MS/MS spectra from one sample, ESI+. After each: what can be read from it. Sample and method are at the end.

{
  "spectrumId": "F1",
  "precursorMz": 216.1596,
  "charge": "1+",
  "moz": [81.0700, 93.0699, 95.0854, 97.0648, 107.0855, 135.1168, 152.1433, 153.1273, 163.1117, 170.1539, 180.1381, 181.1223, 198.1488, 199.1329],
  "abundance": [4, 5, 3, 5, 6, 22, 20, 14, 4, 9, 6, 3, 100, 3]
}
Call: Likely formula C11H21NO3 ([M+H]+, ion C11H22NO3+). Estimated probability 1.00. RT 3.1 min.
Ranked candidates for C11H21NO3 [M+H]+: 11-amino-11-oxoundecanoic acid, NC(=O)CCCCCCCCCC(=O)O (in silico) 19%; 11-amino-2-oxoundecanoic acid, NCCCCCCCCCC(=O)C(=O)O 3%; none of these 78%
Peak assignments: 93.0699 C7H9+; 97.0648 C6H9O+; 107.0855 C8H11+; 135.1168 C10H15+ (CH7NO3 lost); 152.1433 C10H18N+ (CH2O2 + H2O lost); 153.1273 C10H17O+ (CH5NO2 lost); 170.1539 C10H20NO+ (CH2O2 lost); 180.1381 C11H18NO+ (2 H2O lost); 198.1488 C11H20NO2+ (H2O lost)

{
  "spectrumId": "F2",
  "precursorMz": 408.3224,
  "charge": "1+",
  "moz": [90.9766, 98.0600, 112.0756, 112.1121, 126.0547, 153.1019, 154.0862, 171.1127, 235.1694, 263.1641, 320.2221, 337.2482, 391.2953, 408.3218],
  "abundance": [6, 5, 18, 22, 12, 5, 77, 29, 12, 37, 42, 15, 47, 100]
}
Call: Likely formula C23H41N3O3 ([M+H]+, ion C23H42N3O3+). Estimated probability 0.95. RT 3.4 min.
Peak assignments: 98.0600 C5H8NO+; 112.0756 C6H10NO+; 112.1121 C7H14N+; 126.0547 C6H8NO2+; 153.1019 C8H13N2O+; 154.0862 C8H12NO2+; 171.1127 C8H15N2O2+; 235.1694 C15H23O2+; 263.1641 C16H23O3+; 320.2221 C19H30NO3+ (C4H12N2 lost); 337.2482 C19H33N2O3+ (C4H9N lost); 391.2953 C23H39N2O3+ (NH3 lost); 408.3218 C23H42N3O3+ (precursor)

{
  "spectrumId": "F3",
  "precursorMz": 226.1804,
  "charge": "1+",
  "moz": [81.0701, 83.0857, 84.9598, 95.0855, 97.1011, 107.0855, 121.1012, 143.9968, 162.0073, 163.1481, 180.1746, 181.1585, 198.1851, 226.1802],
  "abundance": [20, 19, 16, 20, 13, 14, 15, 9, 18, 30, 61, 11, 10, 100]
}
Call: Ion formula C13H24NO2+; adduct and structure open. Estimated probability 1.00. RT 3.6 min.
Peak assignments: 81.0701 C6H9+; 83.0857 C6H11+; 95.0855 C7H11+; 97.1011 C7H13+; 107.0855 C8H11+; 121.1012 C9H13+; 163.1481 C12H19+ (CH5NO2 lost); 180.1746 C12H22N+ (CH2O2 lost); 181.1585 C12H21O+ (CH3NO lost); 198.1851 C12H24NO+ (CO lost); 226.1802 C13H24NO2+ (precursor)

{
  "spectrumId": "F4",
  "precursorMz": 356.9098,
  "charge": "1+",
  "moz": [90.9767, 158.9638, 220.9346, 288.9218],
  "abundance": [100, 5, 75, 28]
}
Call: Not annotated. RT 3.7 min.

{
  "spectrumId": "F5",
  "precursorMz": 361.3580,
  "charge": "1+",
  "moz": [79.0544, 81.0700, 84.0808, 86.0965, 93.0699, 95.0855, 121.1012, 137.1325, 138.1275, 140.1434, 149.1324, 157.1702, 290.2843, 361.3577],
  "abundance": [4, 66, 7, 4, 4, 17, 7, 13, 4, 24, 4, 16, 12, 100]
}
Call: Likely formula C24H44N2 ([M+H]+, ion C24H45N2+). Estimated probability 0.97. RT 3.9 min.
Ranked candidates for C24H44N2 [M+H]+: CC(C)=CCCC(C)=CCCC(C)=CCN(CC=C(C)C)CCCCN (in silico) 21%; none of these 79%
Peak assignments: 79.0544 C6H7+; 81.0700 C6H9+; 84.0808 C5H10N+; 86.0965 C5H12N+; 93.0699 C7H9+; 95.0855 C7H11+; 121.1012 C9H13+; 137.1325 C10H17+; 138.1275 C9H16N+; 140.1434 C9H18N+; 149.1324 C11H17+; 157.1702 C9H21N2+; 290.2843 C20H36N+ (C4H9N lost); 361.3577 C24H45N2+ (precursor)

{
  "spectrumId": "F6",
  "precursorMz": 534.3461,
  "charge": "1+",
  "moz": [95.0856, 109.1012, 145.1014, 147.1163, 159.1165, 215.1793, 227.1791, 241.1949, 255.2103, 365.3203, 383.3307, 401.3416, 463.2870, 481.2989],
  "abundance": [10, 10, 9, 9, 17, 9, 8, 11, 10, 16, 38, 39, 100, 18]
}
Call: Likely formula C27H48O7S ([M+NH4]+, ion C27H52NO7S+). Estimated probability 0.97. RT 4.1 min.
Ranked candidates for C27H48O7S [M+NH4]+: CC(CCCC(C)C1CCC2C3C(O)CC4CC(O)CCC4(C)C3CC(O)C12C)COS(=O)(=O)O (in silico) 13%; none of these 87%
Peak assignments: 95.0856 C7H11+; 109.1012 C8H13+; 145.1014 C11H13+; 147.1163 C11H15+; 159.1165 C12H15+; 215.1793 C16H23+; 227.1791 C17H23+; 241.1949 C18H25+; 255.2103 C19H27+; 463.2870 C27H43O4S+ (H9NO3 lost); 481.2989 C27H45O5S+ (2 H2O + NH3 lost)

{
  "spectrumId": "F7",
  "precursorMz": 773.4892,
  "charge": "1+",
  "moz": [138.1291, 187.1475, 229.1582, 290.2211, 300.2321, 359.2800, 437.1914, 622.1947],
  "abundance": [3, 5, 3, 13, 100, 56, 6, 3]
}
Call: Unassigned. RT 4.5 min.

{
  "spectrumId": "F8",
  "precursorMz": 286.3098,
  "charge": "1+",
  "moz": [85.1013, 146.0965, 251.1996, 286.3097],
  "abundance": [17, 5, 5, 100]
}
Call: Ion formula C18H40NO+; adduct and structure open. Estimated probability 0.99. RT 4.6 min.
Peak assignments: 85.1013 C6H13+; 286.3097 C18H40NO+ (precursor)

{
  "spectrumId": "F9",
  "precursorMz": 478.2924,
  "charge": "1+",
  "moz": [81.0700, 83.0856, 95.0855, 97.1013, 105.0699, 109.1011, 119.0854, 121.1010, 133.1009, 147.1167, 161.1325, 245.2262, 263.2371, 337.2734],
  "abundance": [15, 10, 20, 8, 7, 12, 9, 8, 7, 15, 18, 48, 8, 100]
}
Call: Lipid: LPE 18:2 (C23H44NO7P, [M+H]+). Double-bond position and branching are not determined. RT 4.7 min.
Peak assignments: 81.0700 C6H9+; 83.0856 C6H11+; 95.0855 C7H11+; 97.1013 C7H13+; 105.0699 C8H9+; 109.1011 C8H13+; 119.0854 C9H11+; 121.1010 C9H13+; 133.1009 C10H13+; 147.1167 C11H15+; 161.1325 C12H17+; 245.2262 C18H29+; 263.2371 C18H31O+; 337.2734 C21H37O3+

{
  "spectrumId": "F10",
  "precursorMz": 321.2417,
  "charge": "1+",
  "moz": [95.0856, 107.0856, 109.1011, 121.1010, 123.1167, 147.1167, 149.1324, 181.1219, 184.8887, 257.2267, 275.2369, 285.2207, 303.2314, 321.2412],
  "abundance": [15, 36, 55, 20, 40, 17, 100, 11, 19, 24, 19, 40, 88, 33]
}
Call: Ion formula C20H33O3+; adduct and structure open. Class: Prenol lipids. Estimated probability 1.00. RT 4.9 min.
Peak assignments: 95.0856 C7H11+; 107.0856 C8H11+; 109.1011 C8H13+; 121.1010 C9H13+; 123.1167 C9H15+; 147.1167 C11H15+; 149.1324 C11H17+; 181.1219 C11H17O2+; 257.2267 C19H29+ (CH2O2 + H2O lost); 275.2369 C19H31O+ (CH2O2 lost); 285.2207 C20H29O+ (2 H2O lost); 303.2314 C20H31O2+ (H2O lost); 321.2412 C20H33O3+ (precursor)

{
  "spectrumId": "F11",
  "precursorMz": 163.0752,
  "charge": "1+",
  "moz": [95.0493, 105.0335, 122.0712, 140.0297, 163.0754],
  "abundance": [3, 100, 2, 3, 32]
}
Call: Ion formula C10H11O2+; adduct and structure open. Estimated probability 1.00. RT 5.2 min.
Ranked candidates for C10H10O2 [M+H]+: Allyl benzoate, C=CCOC(=O)c1ccccc1 29%; Benzoylacetone, CC(=O)CC(=O)c1ccccc1 5%; none of these 66%
Peak assignments: 105.0335 C7H5O+ (C3H6O lost); 163.0754 C10H11O2+ (precursor)

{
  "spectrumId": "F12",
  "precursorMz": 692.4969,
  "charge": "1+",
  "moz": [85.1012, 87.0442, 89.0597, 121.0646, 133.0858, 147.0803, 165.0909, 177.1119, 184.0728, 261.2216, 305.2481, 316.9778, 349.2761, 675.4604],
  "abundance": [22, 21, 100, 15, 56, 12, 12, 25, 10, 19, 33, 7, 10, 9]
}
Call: Likely formula C36H66O11 ([M+NH4]+, ion C36H70NO11+). Estimated probability 0.80. RT 5.7 min.
Ranked candidates for C36H66O11 [M+NH4]+: CCCCCCCCCCc1ccc(OCCOCCOCCOCCOCCOCCOCCOCCOCCOCCO)cc1 (in silico) 17%; CCCCCCCCCCc1ccccc1OCCOCCOCCOCCOCCOCCOCCOCCOCCOCCO 4%; none of these 79%
Peak assignments: 85.1012 C6H13+; 87.0442 C4H7O2+; 89.0597 C4H9O2+; 121.0646 C8H9O+; 133.0858 C6H13O3+; 147.0803 C10H11O+; 165.0909 C10H13O2+; 177.1119 C8H17O4+; 184.0728 C9H12O4+•; 261.2216 C18H29O+; 305.2481 C20H33O2+; 349.2761 C25H35N+•

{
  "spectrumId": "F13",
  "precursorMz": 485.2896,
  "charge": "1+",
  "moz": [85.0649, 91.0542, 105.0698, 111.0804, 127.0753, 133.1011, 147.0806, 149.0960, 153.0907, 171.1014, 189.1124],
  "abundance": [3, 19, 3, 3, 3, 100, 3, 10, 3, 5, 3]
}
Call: C29H40O6, [M+H]+: CCCc1ccc(C2OC(C(O)CO)C3OC(c4ccc(CCC)cc4)OC(CCC)C3O2)cc1 or an isomer (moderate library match). (Benzenoids > Benzene and substituted derivatives). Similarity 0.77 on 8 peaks. RT 6.3 min.
Peak assignments: 91.0542 C7H7+; 105.0698 C8H9+; 111.0804 C7H11O+; 133.1011 C10H13+; 147.0806 C10H11O+; 149.0960 C10H13O+; 153.0907 C9H13O2+

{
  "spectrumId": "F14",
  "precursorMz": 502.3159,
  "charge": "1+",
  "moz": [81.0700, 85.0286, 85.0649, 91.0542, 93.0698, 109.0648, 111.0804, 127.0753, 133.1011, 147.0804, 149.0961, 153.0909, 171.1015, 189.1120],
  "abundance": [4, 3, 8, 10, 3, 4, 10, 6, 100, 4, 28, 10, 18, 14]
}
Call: C29H40O6, [M+NH4]+: CCCc1ccc(C2OC(C(O)CO)C3OC(c4ccc(CCC)cc4)OC(CCC)C3O2)cc1 or an isomer (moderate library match). Compound class: Benzenoids / Benzene and substituted derivatives. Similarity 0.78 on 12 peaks. RT 6.3 min.
Peak assignments: 85.0649 C5H9O+; 91.0542 C7H7+; 109.0648 C7H9O+; 133.1011 C10H13+; 147.0804 C10H11O+; 149.0961 C10H13O+; 153.0909 C9H13O2+; 171.1015 C9H15O3+; 189.1120 C9H17O4+

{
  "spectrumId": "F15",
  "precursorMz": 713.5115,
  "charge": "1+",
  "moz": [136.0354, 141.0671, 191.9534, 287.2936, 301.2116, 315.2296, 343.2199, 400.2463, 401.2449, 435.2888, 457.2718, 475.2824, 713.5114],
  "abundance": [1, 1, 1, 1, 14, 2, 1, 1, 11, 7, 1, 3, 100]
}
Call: Unassigned. RT 6.7 min.

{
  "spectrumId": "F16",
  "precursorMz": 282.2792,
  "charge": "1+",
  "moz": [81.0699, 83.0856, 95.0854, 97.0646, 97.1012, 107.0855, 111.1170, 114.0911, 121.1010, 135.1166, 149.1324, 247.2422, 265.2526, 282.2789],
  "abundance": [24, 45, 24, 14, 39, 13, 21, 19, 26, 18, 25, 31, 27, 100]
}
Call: Level 3: C18H35NO | [M+H]+ | FA 18:1 amide or isomer. Compound class: fatty acid amide. RT 6.8 min.
Peak assignments: 81.0699 C6H9+; 83.0856 C6H11+; 95.0854 C7H11+; 97.0646 C6H9O+; 97.1012 C7H13+; 107.0855 C8H11+; 111.1170 C8H15+; 114.0911 C6H12NO+; 121.1010 C9H13+; 135.1166 C10H15+; 149.1324 C11H17+; 247.2422 C18H31+ (H2O + NH3 lost); 265.2526 C18H33O+ (NH3 lost); 282.2789 C18H36NO+ (precursor)

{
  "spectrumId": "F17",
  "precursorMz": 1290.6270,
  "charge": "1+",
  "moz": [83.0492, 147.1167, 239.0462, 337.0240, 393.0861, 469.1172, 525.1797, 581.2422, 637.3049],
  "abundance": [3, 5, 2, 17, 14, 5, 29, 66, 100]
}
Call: No annotation. RT 7.3 min.

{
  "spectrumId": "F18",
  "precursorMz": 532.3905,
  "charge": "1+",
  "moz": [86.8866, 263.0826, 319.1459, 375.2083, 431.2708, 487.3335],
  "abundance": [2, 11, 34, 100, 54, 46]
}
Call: Ion formula C32H55NO3P+; adduct and structure open. Class: Benzene and substituted derivatives. Estimated probability 0.98. RT 9.4 min.
Peak assignments: 263.0826 C14H16O3P+; 319.1459 C18H24O3P+; 375.2083 C22H32O3P+; 431.2708 C26H40O3P+; 487.3335 C30H48O3P+ (C2H7N lost)

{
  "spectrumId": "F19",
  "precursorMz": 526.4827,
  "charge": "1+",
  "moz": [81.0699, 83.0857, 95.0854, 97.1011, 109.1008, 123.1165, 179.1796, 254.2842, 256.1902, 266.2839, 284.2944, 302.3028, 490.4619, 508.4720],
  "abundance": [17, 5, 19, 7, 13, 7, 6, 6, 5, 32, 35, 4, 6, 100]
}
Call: Ion formula C32H64NO4+; adduct and structure open. Class: Sphingolipids. Estimated probability 0.99. RT 9.7 min.
Peak assignments: 81.0699 C6H9+; 83.0857 C6H11+; 95.0854 C7H11+; 97.1011 C7H13+; 109.1008 C8H13+; 123.1165 C9H15+; 179.1796 C13H23+; 254.2842 C17H36N+; 256.1902 C14H26NO3+; 266.2839 C18H36N+; 284.2944 C18H38NO+; 490.4619 C32H60NO2+ (2 H2O lost); 508.4720 C32H62NO3+ (H2O lost)

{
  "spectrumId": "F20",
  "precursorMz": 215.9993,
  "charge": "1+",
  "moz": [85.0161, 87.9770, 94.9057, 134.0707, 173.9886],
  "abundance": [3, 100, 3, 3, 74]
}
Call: Unassigned. RT 10.4 min.

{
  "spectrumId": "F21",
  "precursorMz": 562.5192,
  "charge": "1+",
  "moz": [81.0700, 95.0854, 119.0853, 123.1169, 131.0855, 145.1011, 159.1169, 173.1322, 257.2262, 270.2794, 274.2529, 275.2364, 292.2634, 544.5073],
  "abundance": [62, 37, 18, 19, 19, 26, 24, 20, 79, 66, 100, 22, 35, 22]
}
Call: Lipid Cer 36:3;O2 (C36H67NO3, [M+H]+); chains and positions are not fixed. Estimated probability 0.94. RT 11.1 min.
Peak assignments: 81.0700 C6H9+; 95.0854 C7H11+; 119.0853 C9H11+; 123.1169 C9H15+; 131.0855 C10H11+; 145.1011 C11H13+; 159.1169 C12H15+; 173.1322 C13H17+; 257.2262 C19H29+; 270.2794 C17H36NO+; 274.2529 C19H32N+; 275.2364 C19H31O+; 292.2634 C19H34NO+; 544.5073 C36H66NO2+ (H2O lost)

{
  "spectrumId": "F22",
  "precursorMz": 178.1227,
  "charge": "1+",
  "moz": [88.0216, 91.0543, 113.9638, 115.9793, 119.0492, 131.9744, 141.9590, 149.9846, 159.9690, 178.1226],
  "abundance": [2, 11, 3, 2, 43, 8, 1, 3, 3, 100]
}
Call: Ion formula C11H16NO+; adduct and structure open. Estimated probability 1.00. RT 14.7 min.
Ranked candidates for C11H16NO [M]+: [(E)-2-(4-hydroxyphenyl)ethenyl]-trimethylazanium, C[N+](C)(C)C=Cc1ccc(O)cc1 12%; trimethyl(phenacyl)azanium, C[N+](C)(C)CC(=O)c1ccccc1 10%; trimethyl-(4-methylbenzoyl)azanium, Cc1ccc(C(=O)[N+](C)(C)C)cc1 6%; (2-formylphenyl)methyl-trimethylazanium, C[N+](C)(C)Cc1ccccc1C=O 5%; none of these 67%
Peak assignments: 91.0543 C7H7+ (C4H9NO lost); 119.0492 C8H7O+ (C3H9N lost); 178.1226 C11H16NO+ (precursor)

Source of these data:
Sample origin: Tunicata
MS platform: 6545 Q-TOF LC/MS
Preparation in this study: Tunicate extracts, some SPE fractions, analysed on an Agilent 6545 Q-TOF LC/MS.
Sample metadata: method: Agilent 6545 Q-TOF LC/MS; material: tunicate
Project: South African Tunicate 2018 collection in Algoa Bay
